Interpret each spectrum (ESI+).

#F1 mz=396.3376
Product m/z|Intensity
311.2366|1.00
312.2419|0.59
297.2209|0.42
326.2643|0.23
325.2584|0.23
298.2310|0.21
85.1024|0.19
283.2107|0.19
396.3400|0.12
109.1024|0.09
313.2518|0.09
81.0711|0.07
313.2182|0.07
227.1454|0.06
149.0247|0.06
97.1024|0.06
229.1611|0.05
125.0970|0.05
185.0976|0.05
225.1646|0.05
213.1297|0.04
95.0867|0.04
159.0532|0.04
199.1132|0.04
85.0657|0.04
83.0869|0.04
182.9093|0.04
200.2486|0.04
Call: No confident match or formula. Retention time: 6.6 min.

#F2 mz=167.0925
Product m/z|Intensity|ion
125.0823|1.00|C5H9N4+ (loss of C2H2O)
167.0924|0.15|C7H11N4O+ precursor
124.0871|0.10|C6H10N3+ (loss of HNCO)
126.0856|0.06|
150.1025|0.05|
109.0763|0.04|C6H9N2+ (loss of CH2N2O)
122.0715|0.03|
111.0920|0.02|
126.0662|0.02|
Call: The ion is C7H11N4O+. Class: Organonitrogen compounds. Retention time: 6.6 min.

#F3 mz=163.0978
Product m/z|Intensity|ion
163.0977|1.00|C8H11N4+ precursor
122.0715|1.00|C6H8N3+ (loss of C2H3N)
81.0453|0.38|C4H5N2+ (loss of C4H6N2)
136.0869|0.37|C7H10N3+ (loss of HCN)
123.0792|0.34|
82.0531|0.30|
105.0338|0.26|
95.0608|0.16|C5H7N2+ (loss of C3H4N2)
83.0609|0.14|C4H7N2+ (loss of C4H4N2)
97.0764|0.12|C5H9N2+ (loss of C3H2N2)
124.0876|0.12|C6H10N3+ (loss of C2HN)
140.0818|0.11|
148.0866|0.09|
121.0763|0.09|C7H9N2+ (loss of CH2N2)
121.0636|0.08|
123.0667|0.07|
120.0558|0.06|C6H6N3+ (loss of C2H5N)
107.0606|0.06|C6H7N2+ (loss of C2H4N2)
123.0918|0.05|
146.0713|0.05|C8H8N3+ (loss of NH3)
80.0375|0.04|
98.0718|0.04|C4H8N3+ (loss of C4H3N)
109.0764|0.03|
110.0715|0.03|
138.1025|0.03|
137.0907|0.03|
125.0948|0.03|
96.0560|0.03|
Call: The ion is C8H11N4+. Retention time: 6.8 min.

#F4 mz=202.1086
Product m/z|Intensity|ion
161.0822|1.00|C8H9N4+ (loss of C2H3N)
202.1087|0.27|C10H12N5+ precursor
120.0559|0.18|C6H6N3+ (loss of C4H6N2)
179.0926|0.10|
162.0872|0.08|
134.0714|0.07|C7H8N3+ (loss of C3H4N2)
93.0452|0.06|C5H5N2+
79.0297|0.06|C4H3N2+
136.0870|0.05|C7H10N3+ (loss of C3H2N2)
121.0643|0.04|
175.0980|0.04|C9H11N4+ (loss of HCN)
122.0717|0.04|
163.0980|0.04|
95.0611|0.04|
135.0666|0.04|
119.0605|0.03|
124.0872|0.03|
81.0454|0.03|
107.0607|0.02|
148.0871|0.02|
160.0872|0.02|
162.1029|0.02|
187.0979|0.02|
Call: The ion is C10H12N5+. Retention time: 6.8 min.

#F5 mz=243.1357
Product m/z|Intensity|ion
202.1087|1.00|C10H12N5+ (loss of C2H3N)
161.0821|0.87|C8H9N4+ (loss of C4H6N2)
220.1192|0.49|
243.1358|0.40|C12H15N6+ precursor
226.1804|0.28|
179.0953|0.21|
122.0727|0.15|
120.0571|0.13|
134.0731|0.11|
136.0885|0.10|
163.0997|0.10|
107.9682|0.10|
142.1608|0.09|
95.0618|0.09|
175.0997|0.08|
203.1062|0.08|
97.0771|0.07|
201.1149|0.06|
176.0941|0.06|
110.0724|0.05|
109.0771|0.05|
200.0950|0.05|
233.9029|0.05|
137.0834|0.04|
124.0882|0.04|
203.1169|0.04|
162.0904|0.04|
135.0678|0.04|
Call: The ion is C12H15N6+. Another ion of the same compound would help confirm this. Retention time: 7.0 min.

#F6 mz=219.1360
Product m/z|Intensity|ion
137.0822|1.00|C6H9N4+ (loss of C4H6N2)
179.0926|0.89|
178.1087|0.78|C8H12N5+ (loss of C2H3N)
136.0868|0.78|C7H10N3+ (loss of C3H5N3)
219.1366|0.74|C10H15N6+ precursor
112.0873|0.73|C5H10N3+
110.0715|0.71|C5H8N3+
177.1133|0.62|
161.0822|0.44|C8H9N4+ (loss of C2H6N2)
95.0609|0.35|C5H7N2+
138.1025|0.32|C7H12N3+ (loss of C3H3N3)
97.0764|0.31|C5H9N2+
111.0933|0.31|
202.1086|0.29|C10H12N5+ (loss of NH3)
109.0776|0.29|
134.0731|0.29|
162.1049|0.28|
122.0716|0.27|C6H8N3+ (loss of C4H7N3)
151.0996|0.25|
124.0888|0.25|
175.1002|0.23|
203.1318|0.23|
176.0962|0.19|
150.1044|0.18|
96.0571|0.17|
83.0617|0.17|
149.0840|0.17|
179.1318|0.17|
Call: The ion is C10H15N6+. Retention time: 7.2 min.

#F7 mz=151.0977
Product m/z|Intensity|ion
111.0795|1.00|
151.0977|0.96|C7H11N4+ precursor
110.0716|0.77|C5H8N3+ (loss of C2H3N)
112.0876|0.35|C5H10N3+ (loss of C2HN)
111.0914|0.28|C6H11N2+ (loss of CN2)
109.0764|0.25|C6H9N2+ (loss of CH2N2)
124.0870|0.24|C6H10N3+ (loss of HCN)
134.0712|0.16|C7H8N3+ (loss of NH3)
136.0869|0.15|
83.0609|0.13|C4H7N2+ (loss of C3H4N2)
95.0608|0.13|C5H7N2+ (loss of C2H4N2)
88.0048|0.12|
97.0764|0.11|C5H9N2+ (loss of C2H2N2)
122.0714|0.11|C6H8N3+ (loss of CH3N)
135.0915|0.09|
85.0766|0.07|C4H9N2+ (loss of C3H2N2)
97.0100|0.06|
84.0561|0.06|C3H6N3+ (loss of C4H5N)
107.0608|0.06|C6H7N2+ (loss of CH4N2)
82.0657|0.05|C5H8N+ (loss of C2H3N3)
94.0656|0.05|C6H8N+ (loss of CH3N3)
111.0557|0.05|
93.0451|0.04|C5H5N2+ (loss of C2H6N2)
81.0453|0.04|
109.0640|0.03|
123.0919|0.03|
115.9642|0.03|
108.0562|0.03|
Call: The ion is C7H11N4+. Retention time: 7.2 min.

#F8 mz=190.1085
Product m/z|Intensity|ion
149.0821|1.00|C7H9N4+ (loss of C2H3N)
148.0868|0.36|C8H10N3+ (loss of CH2N2)
190.1087|0.29|C9H12N5+ precursor
107.0607|0.25|C6H7N2+ (loss of C3H5N3)
110.0716|0.17|C5H8N3+ (loss of C4H4N2)
108.0561|0.13|C5H6N3+ (loss of C4H6N2)
124.0871|0.13|C6H10N3+ (loss of C3H2N2)
150.0888|0.12|
80.0501|0.12|C5H6N+
109.0763|0.10|C6H9N2+ (loss of C3H3N3)
173.0819|0.10|C9H9N4+ (loss of NH3)
150.1025|0.10|C8H12N3+ (loss of CN2)
122.0715|0.09|C6H8N3+ (loss of C3H4N2)
151.0976|0.09|C7H11N4+ (loss of C2HN)
111.0795|0.09|
167.0067|0.08|
175.0975|0.07|
163.0975|0.07|C8H11N4+ (loss of HCN)
95.0610|0.05|C5H7N2+ (loss of C4H5N3)
81.0453|0.05|C4H5N2+
136.0869|0.05|C7H10N3+ (loss of C2H2N2)
133.0759|0.04|C8H9N2+ (loss of CH3N3)
134.0716|0.04|C7H8N3+ (loss of C2H4N2)
83.0608|0.04|C4H7N2+
147.0664|0.04|
112.0873|0.03|
149.0231|0.03|
151.1101|0.03|
Call: The ion is C9H12N5+. Retention time: 7.3 min.

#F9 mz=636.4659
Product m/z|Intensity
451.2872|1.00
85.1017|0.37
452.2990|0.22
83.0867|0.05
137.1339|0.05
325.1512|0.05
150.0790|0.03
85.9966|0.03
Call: No annotation. Retention time: 7.3 min.

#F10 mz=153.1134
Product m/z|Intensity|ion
112.0873|1.00|C5H10N3+ (loss of C2H3N)
153.1132|0.60|C7H13N4+ precursor
111.0919|0.42|C6H11N2+ (loss of CH2N2)
136.0869|0.35|C7H10N3+ (loss of NH3)
95.0608|0.23|C5H7N2+ (loss of C2H6N2)
110.0716|0.23|C5H8N3+ (loss of C2H5N)
111.0800|0.21|
109.0764|0.13|C6H9N2+ (loss of CH4N2)
85.0766|0.11|C4H9N2+ (loss of C3H4N2)
97.0765|0.10|C5H9N2+ (loss of C2H4N2)
83.0610|0.06|C4H7N2+ (loss of C3H6N2)
137.1071|0.06|
114.1028|0.06|C5H12N3+ (loss of C2HN)
138.1023|0.05|
113.1074|0.04|C6H13N2+ (loss of CN2)
113.0712|0.04|
113.0909|0.04|
126.1026|0.04|
89.0024|0.03|
124.0869|0.03|
111.0672|0.03|
96.0812|0.03|
98.0717|0.03|
94.0657|0.03|
111.0558|0.03|
135.0917|0.03|
111.0446|0.03|
127.0504|0.02|
Call: The ion is C7H13N4+. Retention time: 7.3 min.

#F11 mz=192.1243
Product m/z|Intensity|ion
192.1243|1.00|C9H14N5+ precursor
110.0716|0.65|C5H8N3+ (loss of C4H6N2)
151.0977|0.47|C7H11N4+ (loss of C2H3N)
150.1045|0.36|
109.0764|0.34|C6H9N2+ (loss of C3H5N3)
149.0842|0.34|
135.0443|0.30|
175.1004|0.28|
136.0869|0.27|C7H10N3+ (loss of C2H4N2)
112.0873|0.27|C5H10N3+ (loss of C4H4N2)
134.0712|0.21|C7H8N3+ (loss of C2H6N2)
111.0919|0.21|C6H11N2+ (loss of C3H3N3)
111.0800|0.21|
124.0870|0.19|C6H10N3+ (loss of C3H4N2)
133.0776|0.16|
97.0766|0.15|C5H9N2+ (loss of C4H5N3)
83.0609|0.14|C4H7N2+
152.1071|0.14|
177.1133|0.13|
148.0888|0.12|
133.0665|0.12|
122.0714|0.12|C6H8N3+ (loss of C3H6N2)
95.0608|0.11|C5H7N2+ (loss of C4H7N3)
152.1199|0.11|
125.0825|0.10|C5H9N4+ (loss of C4H5N)
150.0883|0.10|
85.0767|0.10|C4H9N2+
98.0719|0.09|C4H8N3+ (loss of C5H6N2)
Call: The ion is C9H14N5+. Retention time: 7.3 min.

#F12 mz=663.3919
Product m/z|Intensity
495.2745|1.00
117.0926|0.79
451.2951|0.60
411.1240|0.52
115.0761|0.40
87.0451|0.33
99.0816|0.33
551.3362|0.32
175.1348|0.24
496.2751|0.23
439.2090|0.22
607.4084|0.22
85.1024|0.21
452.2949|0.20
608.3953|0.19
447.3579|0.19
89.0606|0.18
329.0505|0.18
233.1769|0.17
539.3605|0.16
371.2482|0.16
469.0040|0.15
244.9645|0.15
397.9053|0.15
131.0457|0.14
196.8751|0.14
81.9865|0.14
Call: No annotation. Retention time: 7.4 min.

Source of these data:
Listed for the study as a whole: Homo sapiens, environmental samples
MS platform: Orbitrap (Q-Exactive)
Preparation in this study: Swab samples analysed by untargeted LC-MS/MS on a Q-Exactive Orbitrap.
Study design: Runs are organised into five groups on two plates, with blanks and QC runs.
Sample metadata: material: swab
